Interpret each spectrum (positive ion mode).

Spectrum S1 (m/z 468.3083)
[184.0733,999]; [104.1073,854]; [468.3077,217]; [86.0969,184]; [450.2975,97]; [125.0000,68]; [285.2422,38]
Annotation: [M+H]+ of LPC 14:0, C22H46NO7P (rule-based lipid annotation). It comes off at 583 s.
Assigned peaks: 86.0969: C5H12N+; 104.1073: C5H14NO+; 125.0000: C2H6O4P+; 184.0733: C5H15NO4P+; 468.3077: C22H47NO7P+ (precursor)

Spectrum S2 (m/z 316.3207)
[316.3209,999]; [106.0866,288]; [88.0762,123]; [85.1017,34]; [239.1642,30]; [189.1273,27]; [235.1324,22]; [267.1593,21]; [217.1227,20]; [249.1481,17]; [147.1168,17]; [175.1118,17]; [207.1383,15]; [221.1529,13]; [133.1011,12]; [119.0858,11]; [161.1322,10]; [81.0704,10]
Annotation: The ion is C19H42NO2+. It comes off at 583 s.
Assigned peaks: 85.1017: C6H13+; 316.3209: C19H42NO2+ (precursor)

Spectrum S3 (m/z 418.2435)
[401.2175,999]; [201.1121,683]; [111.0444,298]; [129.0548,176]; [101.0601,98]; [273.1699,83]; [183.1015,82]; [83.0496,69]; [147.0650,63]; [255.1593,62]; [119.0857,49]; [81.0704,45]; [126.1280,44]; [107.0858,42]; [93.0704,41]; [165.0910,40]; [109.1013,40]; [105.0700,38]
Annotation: The ion is C20H36NO8+. It comes off at 584 s.
Assigned peaks: 81.0704: C6H9+; 83.0496: C5H7O+; 93.0704: C7H9+; 101.0601: C5H9O2+; 107.0858: C8H11+; 111.0444: C6H7O2+; 119.0857: C9H11+; 129.0548: C6H9O3+; 147.0650: C6H11O4+; 165.0910: C10H13O2+; 183.1015: C10H15O3+; 201.1121: C10H17O4+; 255.1593: C14H23O4+; 273.1699: C14H25O5+; 401.2175: C20H33O8+

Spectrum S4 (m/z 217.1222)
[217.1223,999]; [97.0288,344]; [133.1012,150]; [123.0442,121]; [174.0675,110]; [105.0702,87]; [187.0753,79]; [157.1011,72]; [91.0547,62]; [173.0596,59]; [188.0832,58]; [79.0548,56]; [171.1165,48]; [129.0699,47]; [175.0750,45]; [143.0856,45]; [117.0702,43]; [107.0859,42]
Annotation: The ion is C14H17O2+. It comes off at 584 s.
Assigned peaks: 79.0548: C6H7+; 91.0547: C7H7+; 97.0288: C5H5O2+; 105.0702: C8H9+; 107.0859: C8H11+; 117.0702: C9H9+; 123.0442: C7H7O2+; 129.0699: C10H9+; 133.1012: C10H13+; 143.0856: C11H11+; 157.1011: C12H13+; 171.1165: C13H15+; 173.0596: C11H9O2+; 174.0675: C11H10O2+•; 175.0750: C11H11O2+; 187.0753: C12H11O2+; 188.0832: C12H12O2+•; 217.1223: C14H17O2+ (precursor)

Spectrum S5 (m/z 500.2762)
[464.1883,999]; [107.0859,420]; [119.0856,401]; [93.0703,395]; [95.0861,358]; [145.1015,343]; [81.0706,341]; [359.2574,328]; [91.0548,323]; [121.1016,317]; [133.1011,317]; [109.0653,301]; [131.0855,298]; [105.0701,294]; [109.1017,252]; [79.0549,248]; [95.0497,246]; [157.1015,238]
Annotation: [M+H]+ of LPE 20:5, C25H42NO7P (rule-based lipid annotation). It comes off at 585 s.
Assigned peaks: 79.0549: C6H7+; 81.0706: C6H9+; 91.0548: C7H7+; 93.0703: C7H9+; 95.0497: C6H7O+; 95.0861: C7H11+; 105.0701: C8H9+; 107.0859: C8H11+; 109.0653: C7H9O+; 109.1017: C8H13+; 119.0856: C9H11+; 121.1016: C9H13+; 131.0855: C10H11+; 133.1011: C10H13+; 145.1015: C11H13+; 157.1015: C12H13+

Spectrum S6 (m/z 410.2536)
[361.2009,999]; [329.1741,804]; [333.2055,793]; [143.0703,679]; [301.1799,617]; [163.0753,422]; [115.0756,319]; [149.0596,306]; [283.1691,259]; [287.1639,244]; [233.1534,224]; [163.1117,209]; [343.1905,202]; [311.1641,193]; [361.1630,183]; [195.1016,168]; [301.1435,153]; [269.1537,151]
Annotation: Ion C22H36NO6+, likely [M+NH4]+ of C22H32O6; structure open. It comes off at 586 s.
Assigned peaks: 115.0756: C6H11O2+; 143.0703: C7H11O3+; 149.0596: C9H9O2+; 163.0753: C10H11O2+; 163.1117: C11H15O+; 195.1016: C11H15O3+; 233.1534: C15H21O2+; 283.1691: C19H23O2+; 301.1799: C19H25O3+; 311.1641: C20H23O3+; 343.1905: C21H27O4+; 361.2009: C21H29O5+

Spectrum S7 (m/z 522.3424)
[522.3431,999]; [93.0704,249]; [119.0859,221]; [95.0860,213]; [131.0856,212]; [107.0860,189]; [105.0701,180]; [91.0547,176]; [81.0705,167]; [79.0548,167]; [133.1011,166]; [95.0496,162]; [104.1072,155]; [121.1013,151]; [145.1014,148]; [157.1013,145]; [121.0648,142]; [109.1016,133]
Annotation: The ion is C29H48NO7+. It comes off at 587 s.
Assigned peaks: 79.0548: C6H7+; 81.0705: C6H9+; 91.0547: C7H7+; 93.0704: C7H9+; 95.0496: C6H7O+; 95.0860: C7H11+; 104.1072: C5H14NO+; 105.0701: C8H9+; 107.0860: C8H11+; 109.1016: C8H13+; 119.0859: C9H11+; 121.0648: C8H9O+; 121.1013: C9H13+; 131.0856: C10H11+; 133.1011: C10H13+; 145.1014: C11H13+; 157.1013: C12H13+; 522.3431: C29H48NO7+ (precursor)

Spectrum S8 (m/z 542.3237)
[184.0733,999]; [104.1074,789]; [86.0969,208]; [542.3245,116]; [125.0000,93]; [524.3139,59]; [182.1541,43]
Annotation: Fragments are those of a lysophosphatidylcholine. Mass fits LPC 20:5, C28H48NO7P, as [M+H]+. It comes off at 587 s.
Assigned peaks: 86.0969: C5H12N+; 104.1074: C5H14NO+; 125.0000: C2H6O4P+; 182.1541: C11H20NO+; 184.0733: C5H15NO4P+; 524.3139: C28H47NO6P+; 542.3245: C28H49NO7P+ (precursor)

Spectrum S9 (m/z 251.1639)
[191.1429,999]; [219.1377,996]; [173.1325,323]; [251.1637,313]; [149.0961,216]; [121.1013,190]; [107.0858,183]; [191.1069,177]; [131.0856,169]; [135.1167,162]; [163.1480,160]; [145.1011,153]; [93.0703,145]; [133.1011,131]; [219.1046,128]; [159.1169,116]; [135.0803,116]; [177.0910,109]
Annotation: Ion C15H23O3+, likely [M+H]+ of C15H22O3; structure open. It comes off at 588 s.
Assigned peaks: 93.0703: C7H9+; 107.0858: C8H11+; 121.1013: C9H13+; 131.0856: C10H11+; 133.1011: C10H13+; 135.0803: C9H11O+; 135.1167: C10H15+; 145.1011: C11H13+; 149.0961: C10H13O+; 159.1169: C12H15+; 163.1480: C12H19+; 173.1325: C13H17+; 177.0910: C11H13O2+; 191.1069: C12H15O2+; 191.1429: C13H19O+; 219.1377: C14H19O2+; 251.1637: C15H23O3+ (precursor)

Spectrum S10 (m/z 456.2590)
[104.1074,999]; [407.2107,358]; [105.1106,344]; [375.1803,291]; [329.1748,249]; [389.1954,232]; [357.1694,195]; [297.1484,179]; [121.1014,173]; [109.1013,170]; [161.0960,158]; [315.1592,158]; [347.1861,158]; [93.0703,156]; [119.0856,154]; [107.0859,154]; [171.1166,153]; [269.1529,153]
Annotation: The ion is C23H38NO8+. It comes off at 589 s.
Assigned peaks: 93.0703: C7H9+; 107.0859: C8H11+; 109.1013: C8H13+; 119.0856: C9H11+; 121.1014: C9H13+; 161.0960: C11H13O+; 171.1166: C13H15+; 329.1748: C20H25O4+; 347.1861: C20H27O5+; 357.1694: C21H25O5+; 375.1803: C21H27O6+

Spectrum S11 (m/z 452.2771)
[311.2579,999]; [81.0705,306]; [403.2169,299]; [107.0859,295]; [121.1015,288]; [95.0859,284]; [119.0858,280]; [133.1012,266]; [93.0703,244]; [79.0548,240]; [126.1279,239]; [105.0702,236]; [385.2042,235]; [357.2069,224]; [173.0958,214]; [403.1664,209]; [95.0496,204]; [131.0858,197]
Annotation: Level 3: LPE 16:1 | C21H42NO7P | [M+H]+. It comes off at 590 s.
Assigned peaks: 79.0548: C6H7+; 81.0705: C6H9+; 93.0703: C7H9+; 95.0496: C6H7O+; 95.0859: C7H11+; 105.0702: C8H9+; 107.0859: C8H11+; 119.0858: C9H11+; 121.1015: C9H13+; 126.1279: C8H16N+; 131.0858: C10H11+; 133.1012: C10H13+; 173.0958: C12H13O+; 311.2579: C19H35O3+; 357.2069: C18H32NO4P+•

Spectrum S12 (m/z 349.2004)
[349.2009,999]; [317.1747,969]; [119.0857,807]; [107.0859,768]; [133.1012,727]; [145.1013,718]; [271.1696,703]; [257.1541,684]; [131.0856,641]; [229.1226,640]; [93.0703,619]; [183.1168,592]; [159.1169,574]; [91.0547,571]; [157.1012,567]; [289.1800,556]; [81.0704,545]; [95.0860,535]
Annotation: Ion C20H29O5+, likely [M+H]+ of C20H28O5; structure open. It comes off at 592 s.
Assigned peaks: 81.0704: C6H9+; 91.0547: C7H7+; 93.0703: C7H9+; 95.0860: C7H11+; 107.0859: C8H11+; 119.0857: C9H11+; 131.0856: C10H11+; 133.1012: C10H13+; 145.1013: C11H13+; 157.1012: C12H13+; 159.1169: C12H15+; 183.1168: C14H15+; 229.1226: C15H17O2+; 257.1541: C17H21O2+; 271.1696: C18H23O2+; 289.1800: C18H25O3+; 317.1747: C19H25O4+; 349.2009: C20H29O5+ (precursor)

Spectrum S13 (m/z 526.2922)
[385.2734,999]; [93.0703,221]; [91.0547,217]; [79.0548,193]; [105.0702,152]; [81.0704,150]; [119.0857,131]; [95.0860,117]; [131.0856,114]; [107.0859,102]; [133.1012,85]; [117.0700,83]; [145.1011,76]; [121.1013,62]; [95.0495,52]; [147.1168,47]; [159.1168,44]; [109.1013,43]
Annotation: Lipid: LPE 22:6 (C27H44NO7P, [M+H]+). It comes off at 595 s.
Assigned peaks: 79.0548: C6H7+; 81.0704: C6H9+; 91.0547: C7H7+; 93.0703: C7H9+; 95.0495: C6H7O+; 95.0860: C7H11+; 105.0702: C8H9+; 107.0859: C8H11+; 109.1013: C8H13+; 117.0700: C9H9+; 119.0857: C9H11+; 121.1013: C9H13+; 131.0856: C10H11+; 133.1012: C10H13+; 145.1011: C11H13+; 147.1168: C11H15+; 159.1168: C12H15+

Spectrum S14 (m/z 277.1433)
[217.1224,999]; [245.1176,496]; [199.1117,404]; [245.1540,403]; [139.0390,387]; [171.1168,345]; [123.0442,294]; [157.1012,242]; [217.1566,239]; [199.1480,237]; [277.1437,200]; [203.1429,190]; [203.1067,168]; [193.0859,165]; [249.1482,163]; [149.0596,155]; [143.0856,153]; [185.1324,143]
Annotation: The ion is C16H21O4+. It comes off at 598 s.
Assigned peaks: 123.0442: C7H7O2+; 139.0390: C7H7O3+; 143.0856: C11H11+; 149.0596: C9H9O2+; 157.1012: C12H13+; 171.1168: C13H15+; 185.1324: C14H17+; 193.0859: C11H13O3+; 199.1117: C14H15O+; 199.1480: C15H19+; 203.1067: C13H15O2+; 203.1429: C14H19O+; 217.1224: C14H17O2+; 245.1176: C15H17O3+; 249.1482: C15H21O3+; 277.1437: C16H21O4+ (precursor)

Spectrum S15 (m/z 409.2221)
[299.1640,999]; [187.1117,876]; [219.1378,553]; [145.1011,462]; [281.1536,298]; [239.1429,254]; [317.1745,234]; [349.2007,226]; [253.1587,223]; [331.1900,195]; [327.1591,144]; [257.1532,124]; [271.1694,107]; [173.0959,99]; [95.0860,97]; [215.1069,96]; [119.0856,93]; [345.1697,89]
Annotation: Ion C22H33O7+, likely [M+H]+ of C22H32O7; structure open. It comes off at 598 s.
Assigned peaks: 95.0860: C7H11+; 119.0856: C9H11+; 145.1011: C11H13+; 173.0959: C12H13O+; 187.1117: C13H15O+; 215.1069: C14H15O2+; 219.1378: C14H19O2+; 257.1532: C17H21O2+; 271.1694: C18H23O2+; 281.1536: C19H21O2+; 299.1640: C19H23O3+; 317.1745: C19H25O4+; 327.1591: C20H23O4+; 345.1697: C20H25O5+

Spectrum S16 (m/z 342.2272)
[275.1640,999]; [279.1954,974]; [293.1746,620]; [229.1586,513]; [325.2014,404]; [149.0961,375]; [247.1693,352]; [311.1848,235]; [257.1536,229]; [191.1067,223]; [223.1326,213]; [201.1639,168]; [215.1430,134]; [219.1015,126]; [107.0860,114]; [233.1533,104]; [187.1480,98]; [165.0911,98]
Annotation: Ion C18H32NO5+, likely [M+NH4]+ of C18H28O5; structure open. It comes off at 599 s.
Assigned peaks: 107.0860: C8H11+; 149.0961: C10H13O+; 165.0911: C10H13O2+; 187.1480: C14H19+; 201.1639: C15H21+; 215.1430: C15H19O+; 223.1326: C13H19O3+; 229.1586: C16H21O+; 233.1533: C15H21O2+; 247.1693: C16H23O2+; 257.1536: C17H21O2+; 275.1640: C17H23O3+; 279.1954: C17H27O3+; 293.1746: C17H25O4+; 325.2014: C18H29O5+

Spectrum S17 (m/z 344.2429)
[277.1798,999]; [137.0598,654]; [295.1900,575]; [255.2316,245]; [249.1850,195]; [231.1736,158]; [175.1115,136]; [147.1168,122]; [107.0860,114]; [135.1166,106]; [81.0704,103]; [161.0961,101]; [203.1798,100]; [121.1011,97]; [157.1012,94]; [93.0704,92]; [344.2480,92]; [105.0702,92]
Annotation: Ion C18H34NO5+, likely [M+NH4]+ of C18H30O5; structure open. It comes off at 601 s.
Assigned peaks: 81.0704: C6H9+; 93.0704: C7H9+; 105.0702: C8H9+; 107.0860: C8H11+; 121.1011: C9H13+; 135.1166: C10H15+; 137.0598: C8H9O2+; 147.1168: C11H15+; 157.1012: C12H13+; 161.0961: C11H13O+; 175.1115: C12H15O+; 203.1798: C15H23+; 249.1850: C16H25O2+; 255.2316: C16H31O2+; 277.1798: C17H25O3+; 344.2480: C18H34NO5+ (precursor)
Structure candidates for C18H30O5 [M+NH4]+, most likely first: 11-(2-methoxy-3,4-dimethyl-5-oxofuran-2-yl)undecanoic acid, COC1(CCCCCCCCCCC(=O)O)OC(=O)C(C)=C1C: 0.21; COC(=O)CCCCCCCCCCC1(O)OC(=O)C(C)=C1C: 0.05; methyl 13-oxo-13-(2-oxooxolan-3-yl)tridecanoate, COC(=O)CCCCCCCCCCCC(=O)C1CCOC1=O: 0.04; none of these: 0.70

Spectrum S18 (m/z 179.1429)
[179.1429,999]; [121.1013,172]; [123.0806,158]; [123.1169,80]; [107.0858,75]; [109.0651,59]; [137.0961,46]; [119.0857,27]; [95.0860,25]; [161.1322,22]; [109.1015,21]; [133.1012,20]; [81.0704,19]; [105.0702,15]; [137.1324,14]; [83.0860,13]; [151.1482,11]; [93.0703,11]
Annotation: Ion C12H19O+, likely [M+H]+ of C12H18O; structure open. It comes off at 601 s.
Assigned peaks: 81.0704: C6H9+; 83.0860: C6H11+; 93.0703: C7H9+; 95.0860: C7H11+; 105.0702: C8H9+; 107.0858: C8H11+; 109.0651: C7H9O+; 109.1015: C8H13+; 119.0857: C9H11+; 121.1013: C9H13+; 123.0806: C8H11O+; 123.1169: C9H15+; 133.1012: C10H13+; 137.0961: C9H13O+; 137.1324: C10H17+; 151.1482: C11H19+; 161.1322: C12H17+; 179.1429: C12H19O+ (precursor)

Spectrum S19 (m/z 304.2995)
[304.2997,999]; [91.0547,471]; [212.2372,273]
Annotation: Benzododecinium, CCCCCCCCCCCC[N+](C)(C)Cc1ccccc1 or a close isomer (C21H38N, [M]+). Class: Benzene and substituted derivatives. It comes off at 602 s.
Assigned peaks: 91.0547: C7H7+; 212.2372: C14H30N+; 304.2997: C21H38N+ (precursor)
Structure candidates for C21H38N [M]+, most likely first: Benzododecinium, CCCCCCCCCCCC[N+](C)(C)Cc1ccccc1: 0.97; none of these: 0.03

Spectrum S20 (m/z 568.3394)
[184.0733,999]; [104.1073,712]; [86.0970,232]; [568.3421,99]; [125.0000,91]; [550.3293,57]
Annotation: LPC 22:6, C30H50NO7P, [M+H]+; lysophosphatidylcholine by its class-specific fragments. It comes off at 602 s.
Assigned peaks: 86.0970: C5H12N+; 104.1073: C5H14NO+; 125.0000: C2H6O4P+; 184.0733: C5H15NO4P+; 550.3293: C30H49NO6P+; 568.3421: C30H51NO7P+ (precursor)

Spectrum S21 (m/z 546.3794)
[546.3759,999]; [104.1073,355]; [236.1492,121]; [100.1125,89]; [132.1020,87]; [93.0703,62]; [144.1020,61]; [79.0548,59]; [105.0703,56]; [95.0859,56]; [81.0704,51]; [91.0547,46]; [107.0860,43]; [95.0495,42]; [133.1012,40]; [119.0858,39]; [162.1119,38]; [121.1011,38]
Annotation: Level 3: LDGTS 22:6 | C32H51NO6 | [M+H]+. It comes off at 603 s.
Assigned peaks: 79.0548: C6H7+; 81.0704: C6H9+; 91.0547: C7H7+; 93.0703: C7H9+; 95.0495: C6H7O+; 95.0859: C7H11+; 100.1125: C6H14N+; 105.0703: C8H9+; 107.0860: C8H11+; 119.0858: C9H11+; 121.1011: C9H13+; 132.1020: C6H14NO2+; 133.1012: C10H13+; 144.1020: C7H14NO2+; 162.1119: C7H16NO3+; 236.1492: C10H22NO5+; 546.3759: C32H52NO6+ (precursor)

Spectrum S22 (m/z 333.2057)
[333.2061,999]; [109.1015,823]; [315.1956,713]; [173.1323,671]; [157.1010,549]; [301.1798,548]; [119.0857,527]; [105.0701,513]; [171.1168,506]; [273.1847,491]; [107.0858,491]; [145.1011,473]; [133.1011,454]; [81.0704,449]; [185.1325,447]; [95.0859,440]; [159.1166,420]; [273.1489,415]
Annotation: The ion is C20H29O4+. It comes off at 604 s.
Assigned peaks: 81.0704: C6H9+; 95.0859: C7H11+; 105.0701: C8H9+; 107.0858: C8H11+; 109.1015: C8H13+; 119.0857: C9H11+; 133.1011: C10H13+; 145.1011: C11H13+; 157.1010: C12H13+; 159.1166: C12H15+; 171.1168: C13H15+; 173.1323: C13H17+; 185.1325: C14H17+; 273.1489: C17H21O3+; 273.1847: C18H25O2+; 301.1798: C19H25O3+; 315.1956: C20H27O3+; 333.2061: C20H29O4+ (precursor)

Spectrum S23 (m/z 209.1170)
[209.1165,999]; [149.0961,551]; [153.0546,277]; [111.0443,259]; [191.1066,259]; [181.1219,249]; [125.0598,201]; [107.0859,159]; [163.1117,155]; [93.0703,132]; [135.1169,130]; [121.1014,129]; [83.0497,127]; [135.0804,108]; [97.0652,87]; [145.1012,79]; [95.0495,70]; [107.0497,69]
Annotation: The ion is C12H17O3+. It comes off at 605 s.
Assigned peaks: 83.0497: C5H7O+; 93.0703: C7H9+; 95.0495: C6H7O+; 97.0652: C6H9O+; 107.0497: C7H7O+; 107.0859: C8H11+; 111.0443: C6H7O2+; 121.1014: C9H13+; 125.0598: C7H9O2+; 135.0804: C9H11O+; 135.1169: C10H15+; 145.1012: C11H13+; 149.0961: C10H13O+; 153.0546: C8H9O3+; 163.1117: C11H15O+; 181.1219: C11H17O2+; 191.1066: C12H15O2+; 209.1165: C12H17O3+ (precursor)

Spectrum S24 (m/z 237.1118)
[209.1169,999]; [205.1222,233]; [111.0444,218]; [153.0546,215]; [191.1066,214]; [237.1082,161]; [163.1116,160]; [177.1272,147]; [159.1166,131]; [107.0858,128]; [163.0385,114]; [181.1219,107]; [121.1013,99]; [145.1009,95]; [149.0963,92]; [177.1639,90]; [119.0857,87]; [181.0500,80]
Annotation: The ion is C13H17O4+. It comes off at 605 s.
Assigned peaks: 107.0858: C8H11+; 111.0444: C6H7O2+; 119.0857: C9H11+; 121.1013: C9H13+; 145.1009: C11H13+; 149.0963: C10H13O+; 153.0546: C8H9O3+; 159.1166: C12H15+; 163.0385: C9H7O3+; 163.1116: C11H15O+; 181.0500: C9H9O4+; 181.1219: C11H17O2+; 191.1066: C12H15O2+; 209.1169: C12H17O3+
Structure candidates for C13H16O4 [M+H]+, most likely first: CC1(C)CC(=O)C2=C(C1)OC1OC(=O)CC21C: 0.09; CC1(C)CC(=O)C2=C(C1)OC1(CCC(=O)O1)C2: 0.06; none of these: 0.85

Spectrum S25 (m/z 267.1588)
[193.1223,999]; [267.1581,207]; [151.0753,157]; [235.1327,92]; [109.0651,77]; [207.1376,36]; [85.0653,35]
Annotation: Ion C15H23O4+, likely [M+H]+ of C15H22O4; structure open. It comes off at 606 s.
Assigned peaks: 109.0651: C7H9O+; 151.0753: C9H11O2+; 193.1223: C12H17O2+; 235.1327: C14H19O3+; 267.1581: C15H23O4+ (precursor)

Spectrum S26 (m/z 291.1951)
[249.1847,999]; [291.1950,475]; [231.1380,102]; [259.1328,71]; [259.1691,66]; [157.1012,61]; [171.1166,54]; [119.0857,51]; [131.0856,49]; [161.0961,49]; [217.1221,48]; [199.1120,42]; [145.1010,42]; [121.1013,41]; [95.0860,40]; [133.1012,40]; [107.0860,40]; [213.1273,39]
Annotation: The ion is C18H27O3+. It comes off at 606 s.
Assigned peaks: 95.0860: C7H11+; 119.0857: C9H11+; 121.1013: C9H13+; 131.0856: C10H11+; 133.1012: C10H13+; 145.1010: C11H13+; 157.1012: C12H13+; 161.0961: C11H13O+; 171.1166: C13H15+; 217.1221: C14H17O2+; 231.1380: C15H19O2+; 249.1847: C16H25O2+; 259.1691: C17H23O2+; 291.1950: C18H27O3+ (precursor)

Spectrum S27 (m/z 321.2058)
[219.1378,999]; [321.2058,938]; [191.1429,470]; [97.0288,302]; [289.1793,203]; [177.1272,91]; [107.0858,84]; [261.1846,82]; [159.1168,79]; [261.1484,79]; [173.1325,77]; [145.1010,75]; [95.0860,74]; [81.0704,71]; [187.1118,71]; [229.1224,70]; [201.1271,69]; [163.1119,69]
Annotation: The ion is C19H29O4+. It comes off at 607 s.
Assigned peaks: 81.0704: C6H9+; 95.0860: C7H11+; 97.0288: C5H5O2+; 107.0858: C8H11+; 145.1010: C11H13+; 159.1168: C12H15+; 163.1119: C11H15O+; 173.1325: C13H17+; 177.1272: C12H17O+; 187.1118: C13H15O+; 191.1429: C13H19O+; 201.1271: C14H17O+; 219.1378: C14H19O2+; 261.1484: C16H21O3+; 261.1846: C17H25O2+; 321.2058: C19H29O4+ (precursor)

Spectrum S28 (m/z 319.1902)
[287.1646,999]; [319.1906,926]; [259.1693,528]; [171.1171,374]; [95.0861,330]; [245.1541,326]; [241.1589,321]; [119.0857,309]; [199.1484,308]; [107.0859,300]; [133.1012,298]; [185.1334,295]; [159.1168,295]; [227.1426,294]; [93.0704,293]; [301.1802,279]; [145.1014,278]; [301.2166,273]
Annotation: The ion is C19H27O4+. It comes off at 609 s.
Assigned peaks: 93.0704: C7H9+; 95.0861: C7H11+; 107.0859: C8H11+; 119.0857: C9H11+; 133.1012: C10H13+; 145.1014: C11H13+; 159.1168: C12H15+; 171.1171: C13H15+; 185.1334: C14H17+; 199.1484: C15H19+; 241.1589: C17H21O+; 245.1541: C16H21O2+; 259.1693: C17H23O2+; 287.1646: C18H23O3+; 301.1802: C19H25O3+; 319.1906: C19H27O4+ (precursor)

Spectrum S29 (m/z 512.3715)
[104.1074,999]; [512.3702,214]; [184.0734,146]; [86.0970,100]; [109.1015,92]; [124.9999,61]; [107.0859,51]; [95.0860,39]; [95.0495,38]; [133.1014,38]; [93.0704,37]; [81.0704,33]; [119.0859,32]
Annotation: The ion is C25H55NO7P+. Class: Glycerophospholipids. It comes off at 612 s.
Assigned peaks: 86.0970: C5H12N+; 104.1074: C5H14NO+; 107.0859: C8H11+; 109.1015: C8H13+; 124.9999: C2H6O4P+; 184.0734: C5H15NO4P+; 512.3702: C25H55NO7P+ (precursor)

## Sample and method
Source given for the study: environmental samples
Acquired on: Q Exactive
Extract: solid-phase extraction, PPL cartridge
Material: seawater dissolved organic matter
Setting: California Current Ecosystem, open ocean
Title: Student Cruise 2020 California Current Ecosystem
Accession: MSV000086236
